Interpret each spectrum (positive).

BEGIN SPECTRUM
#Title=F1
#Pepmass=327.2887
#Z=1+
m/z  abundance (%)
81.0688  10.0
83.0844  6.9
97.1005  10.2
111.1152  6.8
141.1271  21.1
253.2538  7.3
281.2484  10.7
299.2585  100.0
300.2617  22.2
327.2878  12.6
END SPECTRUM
Likely formula C20H38O3 ([M+H]+, ion C20H39O3+). Elutes at 10.3 min.
Peaks: 327.2878 precursor | 299.2585 C18H35O3+ (loss of C2H4) | 141.1271 C9H17O+ | 111.1152 C8H15+ | 97.1005 C7H13+ | 83.0844 C6H11+ | 81.0688 C6H9+
Structure candidates for C20H38O3 [M+H]+, most likely first: 25% ethyl 10-oxooctadecanoate, CCCCCCCCC(=O)CCCCCCCCC(=O)OCC | 75% none of these

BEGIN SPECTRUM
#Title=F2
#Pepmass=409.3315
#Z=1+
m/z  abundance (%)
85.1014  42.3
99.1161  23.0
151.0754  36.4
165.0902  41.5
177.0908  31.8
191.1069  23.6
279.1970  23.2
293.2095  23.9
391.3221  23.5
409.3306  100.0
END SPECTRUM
The ion is best explained as C25H45O4+. Elutes at 10.5 min.
Peaks: 409.3306 precursor | 293.2095 C18H29O3+ | 191.1069 C12H15O2+ | 177.0908 C11H13O2+ | 165.0902 C10H13O2+ | 151.0754 C9H11O2+ | 99.1161 C7H15+ | 85.1014 C6H13+

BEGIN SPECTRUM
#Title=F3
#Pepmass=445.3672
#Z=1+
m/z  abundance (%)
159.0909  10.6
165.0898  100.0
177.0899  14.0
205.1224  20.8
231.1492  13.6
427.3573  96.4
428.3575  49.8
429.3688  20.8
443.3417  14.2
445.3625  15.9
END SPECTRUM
Composition C29H49O3+; not identified further. Class: Prenol lipids. Elutes at 10.8 min.
Peaks: 445.3625 precursor | 427.3573 C29H47O2+ (loss of H2O) | 205.1224 C13H17O2+ | 177.0899 C11H13O2+ | 165.0898 C10H13O2+

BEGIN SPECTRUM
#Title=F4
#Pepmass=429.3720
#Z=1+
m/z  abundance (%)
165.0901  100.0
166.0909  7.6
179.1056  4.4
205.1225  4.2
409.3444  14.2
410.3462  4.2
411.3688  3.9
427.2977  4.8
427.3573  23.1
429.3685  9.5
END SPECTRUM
Composition C29H49O2+; not identified further. Elutes at 10.8 min.
Peaks: 429.3685 precursor | 205.1225 C13H17O2+ | 179.1056 C11H15O2+ | 165.0901 C10H13O2+

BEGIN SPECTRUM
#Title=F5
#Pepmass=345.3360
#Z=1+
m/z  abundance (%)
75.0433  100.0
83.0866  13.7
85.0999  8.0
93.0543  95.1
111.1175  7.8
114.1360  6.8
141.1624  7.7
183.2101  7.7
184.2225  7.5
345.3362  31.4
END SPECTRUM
[M+H]+ of MG O-18:0, C21H44O3. Elutes at 10.9 min.
Peaks: 345.3362 precursor | 183.2101 C13H27+ | 141.1624 C10H21+ | 111.1175 C8H15+ | 93.0543 C3H9O3+ | 85.0999 C6H13+ | 75.0433 C3H7O2+

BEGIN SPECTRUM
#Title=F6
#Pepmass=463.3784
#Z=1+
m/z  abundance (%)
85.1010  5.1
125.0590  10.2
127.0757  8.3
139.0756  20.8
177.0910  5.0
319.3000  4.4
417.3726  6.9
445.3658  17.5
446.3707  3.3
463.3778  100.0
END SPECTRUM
Composition C29H51O4+; not identified further. Elutes at 11.6 min.
Peaks: 463.3778 precursor | 445.3658 C29H49O3+ (loss of H2O) | 417.3726 C28H49O2+ (loss of CH2O2) | 319.3000 C22H39O+ | 177.0910 C11H13O2+ | 139.0756 C8H11O2+ | 127.0757 C7H11O2+ | 125.0590 C7H9O2+ | 85.1010 C6H13+

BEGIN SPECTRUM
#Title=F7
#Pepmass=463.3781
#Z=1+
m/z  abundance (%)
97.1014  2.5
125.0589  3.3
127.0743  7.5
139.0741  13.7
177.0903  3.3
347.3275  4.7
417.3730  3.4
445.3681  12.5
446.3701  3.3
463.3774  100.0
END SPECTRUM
Composition C29H51O4+; not identified further. Elutes at 11.6 min.
Peaks: 463.3774 precursor | 445.3681 C29H49O3+ (loss of H2O) | 417.3730 C28H49O2+ (loss of CH2O2) | 347.3275 C24H43O+ | 177.0903 C11H13O2+ | 139.0741 C8H11O2+ | 127.0743 C7H11O2+ | 125.0589 C7H9O2+ | 97.1014 C7H13+

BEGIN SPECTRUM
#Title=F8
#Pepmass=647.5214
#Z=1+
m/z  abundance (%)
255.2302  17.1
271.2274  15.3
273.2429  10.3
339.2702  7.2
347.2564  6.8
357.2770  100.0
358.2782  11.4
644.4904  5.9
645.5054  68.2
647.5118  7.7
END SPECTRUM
Composition C40H71O6+; not identified further. Elutes at 11.7 min.
Peaks: 357.2770 C24H37O2+ | 347.2564 C22H35O3+ | 273.2429 C16H33O3+ | 271.2274 C16H31O3+ | 255.2302 C16H31O2+

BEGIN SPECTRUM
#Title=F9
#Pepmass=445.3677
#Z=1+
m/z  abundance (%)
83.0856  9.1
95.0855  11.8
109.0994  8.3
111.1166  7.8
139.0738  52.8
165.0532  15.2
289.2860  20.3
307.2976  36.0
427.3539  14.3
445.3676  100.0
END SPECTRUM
Composition C29H49O3+; not identified further. Elutes at 12.0 min.
Peaks: 445.3676 precursor | 427.3539 C29H47O2+ (loss of H2O) | 307.2976 C21H39O+ | 289.2860 C21H37+ | 165.0532 C9H9O3+ | 139.0738 C8H11O2+ | 111.1166 C8H15+ | 95.0855 C7H11+ | 83.0856 C6H11+

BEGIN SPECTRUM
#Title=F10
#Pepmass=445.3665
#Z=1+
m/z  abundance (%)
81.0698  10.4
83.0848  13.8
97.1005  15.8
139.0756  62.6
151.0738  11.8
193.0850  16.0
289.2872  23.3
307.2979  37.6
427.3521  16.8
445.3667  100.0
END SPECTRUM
Composition C29H49O3+; not identified further. Elutes at 12.1 min.
Peaks: 445.3667 precursor | 427.3521 C29H47O2+ (loss of H2O) | 307.2979 C21H39O+ | 289.2872 C21H37+ | 193.0850 C11H13O3+ | 151.0738 C9H11O2+ | 139.0756 C8H11O2+ | 97.1005 C7H13+ | 83.0848 C6H11+ | 81.0698 C6H9+

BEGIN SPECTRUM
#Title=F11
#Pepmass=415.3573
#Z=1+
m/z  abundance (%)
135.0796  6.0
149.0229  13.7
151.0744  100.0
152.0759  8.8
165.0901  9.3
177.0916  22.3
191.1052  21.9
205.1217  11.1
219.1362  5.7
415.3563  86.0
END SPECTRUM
Composition C28H47O2+; not identified further. Elutes at 12.1 min.
Peaks: 415.3563 precursor | 219.1362 C14H19O2+ | 205.1217 C13H17O2+ | 191.1052 C12H15O2+ | 165.0901 C10H13O2+ | 151.0744 C9H11O2+ | 135.0796 C9H11O+
Structure candidates for C28H46O2 [M+H]+, most likely first: 14% CC(C)=CCCC(C)CCCC(C)CCCC1(C)CCc2cc(O)c(C)c(C)c2O1 | 7% CC(C)=CCCC(C)CCCC(C)CCCC1(C)CCc2c(C)c(O)cc(C)c2O1 | 79% none of these

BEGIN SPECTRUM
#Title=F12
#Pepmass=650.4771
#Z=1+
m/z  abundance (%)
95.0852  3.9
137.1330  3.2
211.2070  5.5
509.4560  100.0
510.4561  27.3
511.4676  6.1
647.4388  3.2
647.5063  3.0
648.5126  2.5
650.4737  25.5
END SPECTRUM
Level 3: PE 29:0 | C34H68NO8P | [M+H]+. Only the total of carbons and double bonds is known. Elutes at 12.1 min.
Peaks: 650.4737 precursor | 511.4676 C32H63O4+ | 509.4560 C32H61O4+

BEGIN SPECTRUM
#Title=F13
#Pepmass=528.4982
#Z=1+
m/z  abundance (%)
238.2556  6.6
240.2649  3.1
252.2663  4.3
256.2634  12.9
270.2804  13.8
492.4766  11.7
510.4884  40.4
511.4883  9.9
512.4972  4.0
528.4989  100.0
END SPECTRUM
Likely formula C32H65NO4 ([M+H]+, ion C32H66NO4+). Elutes at 12.2 min.
Peaks: 528.4989 precursor | 510.4884 C32H64NO3+ (loss of H2O) | 492.4766 C32H62NO2+ (loss of 2 H2O) | 256.2634 C16H34NO+ | 252.2663 C17H34N+

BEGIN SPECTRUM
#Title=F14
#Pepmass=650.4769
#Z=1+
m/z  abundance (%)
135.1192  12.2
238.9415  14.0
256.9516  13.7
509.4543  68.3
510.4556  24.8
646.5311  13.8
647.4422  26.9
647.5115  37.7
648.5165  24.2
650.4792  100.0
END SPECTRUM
Lipid: PE 29:0 (C34H68NO8P, [M+H]+). Sum composition; the individual chains are not resolved. Elutes at 12.3 min.
Peaks: 650.4792 precursor | 509.4543 C32H61O4+

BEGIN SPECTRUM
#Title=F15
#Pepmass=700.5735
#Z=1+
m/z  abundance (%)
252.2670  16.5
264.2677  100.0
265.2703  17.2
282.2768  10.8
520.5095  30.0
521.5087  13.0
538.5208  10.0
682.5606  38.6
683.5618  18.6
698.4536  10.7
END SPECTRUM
Fragments are those of a hexosylceramide. Mass fits HexCer 18:1;O2/16:0, C40H77NO8, as [M+H]+. Elutes at 12.4 min.
Peaks: 682.5606 C40H76NO7+ (loss of H2O) | 538.5208 C34H68NO3+ | 521.5087 C38H65+ | 520.5095 C34H66NO2+ | 282.2768 C18H36NO+ | 264.2677 C18H34N+ | 252.2670 C17H34N+

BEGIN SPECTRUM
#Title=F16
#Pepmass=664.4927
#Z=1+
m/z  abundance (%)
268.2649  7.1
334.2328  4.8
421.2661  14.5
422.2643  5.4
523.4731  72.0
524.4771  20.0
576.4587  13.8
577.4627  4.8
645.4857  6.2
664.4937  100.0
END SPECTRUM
PE 30:0, C35H70NO8P, [M+H]+; phosphatidylethanolamine by its class-specific fragments. Sum composition; the individual chains are not resolved. Elutes at 12.7 min.
Peaks: 664.4937 precursor | 576.4587 C35H62NO5+ (loss of H9O3P) | 523.4731 C33H63O4+ | 422.2643 C20H41NO6P+

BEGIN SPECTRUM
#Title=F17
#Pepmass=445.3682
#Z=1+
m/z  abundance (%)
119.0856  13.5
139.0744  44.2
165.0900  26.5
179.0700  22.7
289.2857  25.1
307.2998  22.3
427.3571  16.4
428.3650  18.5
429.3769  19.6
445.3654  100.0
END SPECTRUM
Tentative composition C29H49O3+. Elutes at 12.7 min.
Peaks: 445.3654 precursor | 428.3650 C29H48O2+• | 427.3571 C29H47O2+ (loss of H2O) | 307.2998 C21H39O+ | 289.2857 C21H37+ | 179.0700 C10H11O3+ | 165.0900 C10H13O2+ | 139.0744 C8H11O2+ | 119.0856 C9H11+

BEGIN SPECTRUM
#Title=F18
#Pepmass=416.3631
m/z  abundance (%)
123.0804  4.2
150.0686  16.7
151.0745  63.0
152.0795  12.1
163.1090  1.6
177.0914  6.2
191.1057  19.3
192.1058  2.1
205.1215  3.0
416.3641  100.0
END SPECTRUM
No confident match or formula. Elutes at 13.0 min.

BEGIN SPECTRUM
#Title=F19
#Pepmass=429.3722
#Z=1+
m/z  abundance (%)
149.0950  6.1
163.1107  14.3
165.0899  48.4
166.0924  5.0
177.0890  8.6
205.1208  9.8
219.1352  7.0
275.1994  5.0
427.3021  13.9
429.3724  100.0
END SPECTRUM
Composition C29H49O2+; not identified further. Elutes at 13.0 min.
Peaks: 429.3724 precursor | 275.1994 C18H27O2+ | 205.1208 C13H17O2+ | 177.0890 C11H13O2+ | 165.0899 C10H13O2+ | 163.1107 C11H15O+ | 149.0950 C10H13O+
Structure candidates for C29H48O2 [M+H]+, most likely first: 30% C=C(C)CCCC(C)CCCC(C)CCCC1(C)CCc2c(C)c(O)c(C)c(C)c2O1 | 3% C=C(C)C(CCC(C)CCCC(C)C)CCC1(C)CCc2c(C)c(O)c(C)c(C)c2O1 | 67% none of these

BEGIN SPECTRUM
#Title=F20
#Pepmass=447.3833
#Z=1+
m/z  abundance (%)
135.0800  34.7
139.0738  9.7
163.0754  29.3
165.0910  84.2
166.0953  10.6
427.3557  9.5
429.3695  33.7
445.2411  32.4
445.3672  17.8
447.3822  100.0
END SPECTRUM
Likely formula C29H50O3 ([M+H]+, ion C29H51O3+). Class: Prenol lipids. Elutes at 13.1 min.
Peaks: 447.3822 precursor | 429.3695 C29H49O2+ (loss of H2O) | 165.0910 C10H13O2+ | 163.0754 C10H11O2+ | 139.0738 C8H11O2+ | 135.0800 C9H11O+
Structure candidates for C29H50O3 [M+H]+, most likely first: 49% Tocopherylquinone, CC1=C(C)C(=O)C(CCC(C)(O)CCCC(C)CCCC(C)CCCC(C)C)=C(C)C1=O | 8% CC1=C(C)C2(O)OC(C)(CCCC(C)CCCC(C)CCCC(C)C)CCC2=C(C)C1=O | 7% Cc1c(O)c(C)c2c(c1CO)OC(C)(CCCC(C)CCCC(C)CCCC(C)C)CC2 | 4% CC1=C(C)C(=O)C2(CCC(C)CCCC(C)CCCC(C)CCCC(C)C)OC2(C)C1=O | 3% CC1=C(C)C2=C(CCC(C)(CCCC(C)CCCC(C)CCCC(C)C)O2)C(C)(O)C1=O | 29% none of these

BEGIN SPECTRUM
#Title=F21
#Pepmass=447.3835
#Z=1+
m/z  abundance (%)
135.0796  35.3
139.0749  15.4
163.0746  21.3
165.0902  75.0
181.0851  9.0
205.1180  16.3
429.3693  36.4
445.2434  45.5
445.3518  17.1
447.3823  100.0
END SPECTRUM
Composition C29H51O3+; not identified further. Elutes at 13.1 min.
Peaks: 447.3823 precursor | 429.3693 C29H49O2+ (loss of H2O) | 181.0851 C10H13O3+ | 165.0902 C10H13O2+ | 163.0746 C10H11O2+ | 139.0749 C8H11O2+ | 135.0796 C9H11O+
Structure candidates for C29H50O3 [M+H]+, most likely first: 32% Tocopherylquinone, CC1=C(C)C(=O)C(CCC(C)(O)CCCC(C)CCCC(C)CCCC(C)C)=C(C)C1=O | 10% Cc1c(O)c(C)c2c(c1CO)OC(C)(CCCC(C)CCCC(C)CCCC(C)C)CC2 | 6% 13-hydroxy-alpha-tocopherol, Cc1c(C)c2c(c(C)c1O)CCC(C)(CCCC(C)CCCC(C)CCCC(C)CO)O2 | 3% CCCCCCCCCCCCCCCCC(C)(O)CCC1=C(C)C(=O)C(C)=C(C)C1=O | 49% none of these

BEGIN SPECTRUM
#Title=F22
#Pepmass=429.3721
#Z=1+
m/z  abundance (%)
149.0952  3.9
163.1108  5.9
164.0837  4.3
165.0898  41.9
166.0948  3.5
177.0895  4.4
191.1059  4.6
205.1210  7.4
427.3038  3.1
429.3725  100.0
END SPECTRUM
Composition C29H49O2+; not identified further. Class: Prenol lipids. Elutes at 13.3 min.
Peaks: 429.3725 precursor | 205.1210 C13H17O2+ | 191.1059 C12H15O2+ | 177.0895 C11H13O2+ | 165.0898 C10H13O2+ | 163.1108 C11H15O+ | 149.0952 C10H13O+
Structure candidates, most likely first: 12% Cc1c(C)c2c(c(C)c1O)C=CC(C)(CCCC(C)CCCC(C)CCCC(C)C)O2 as [M+H]+ | 9% Tocopherylquinone, CC1=C(C)C(=O)C(CCC(C)(O)CCCC(C)CCCC(C)CCCC(C)C)=C(C)C1=O as [M+H-H2O]+ | 4% Cc1c(C)c2c(c(C)c1O)CCC(C)(CCCC(C)CCCC(C)CCCC(C)(C)O)O2 as [M+H-H2O]+ | 3% 13-hydroxy-alpha-tocopherol, Cc1c(C)c2c(c(C)c1O)CCC(C)(CCCC(C)CCCC(C)CCCC(C)CO)O2 as [M+H-H2O]+ | 72% none of these

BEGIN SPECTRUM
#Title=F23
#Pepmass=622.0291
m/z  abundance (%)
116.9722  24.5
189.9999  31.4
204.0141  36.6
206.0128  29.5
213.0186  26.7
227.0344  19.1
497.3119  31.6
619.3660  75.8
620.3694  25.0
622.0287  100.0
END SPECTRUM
No confident match or formula. Elutes at 13.4 min.

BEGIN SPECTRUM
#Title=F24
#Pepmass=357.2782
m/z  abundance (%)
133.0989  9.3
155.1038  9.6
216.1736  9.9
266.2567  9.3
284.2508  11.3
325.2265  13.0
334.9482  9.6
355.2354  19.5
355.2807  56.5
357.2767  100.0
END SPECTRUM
Unassigned. Elutes at 13.5 min.

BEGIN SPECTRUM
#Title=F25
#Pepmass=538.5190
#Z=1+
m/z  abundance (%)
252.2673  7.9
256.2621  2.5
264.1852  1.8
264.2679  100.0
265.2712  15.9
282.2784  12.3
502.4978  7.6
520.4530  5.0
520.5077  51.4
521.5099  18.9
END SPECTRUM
ceramide; Cer 18:1;O2/16:0; C34H67NO3; [M+H]+. Double-bond positions are not determined. Elutes at 13.6 min.
Peaks: 520.5077 C34H66NO2+ (loss of H2O) | 502.4978 C34H64NO+ (loss of 2 H2O) | 282.2784 C18H36NO+ | 264.2679 C18H34N+ | 252.2673 C17H34N+

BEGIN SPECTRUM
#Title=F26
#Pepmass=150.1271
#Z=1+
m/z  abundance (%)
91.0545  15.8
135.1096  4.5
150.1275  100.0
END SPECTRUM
Composition C10H16N+; not identified further. Elutes at 14.5 min.
Peaks: 150.1275 precursor | 91.0545 C7H7+ (loss of C3H9N)

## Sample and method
Organism or sample type: Mus musculus
MS platform: Bruker impact HD (Q-TOF)
Preparation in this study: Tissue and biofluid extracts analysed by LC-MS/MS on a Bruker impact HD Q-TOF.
Treatment: saline (vehicle control)
Material: feces
Time: embryonic day 17.5
Study: Maternal and fetal metabolites during MIA (mouse) E17.5
MassIVE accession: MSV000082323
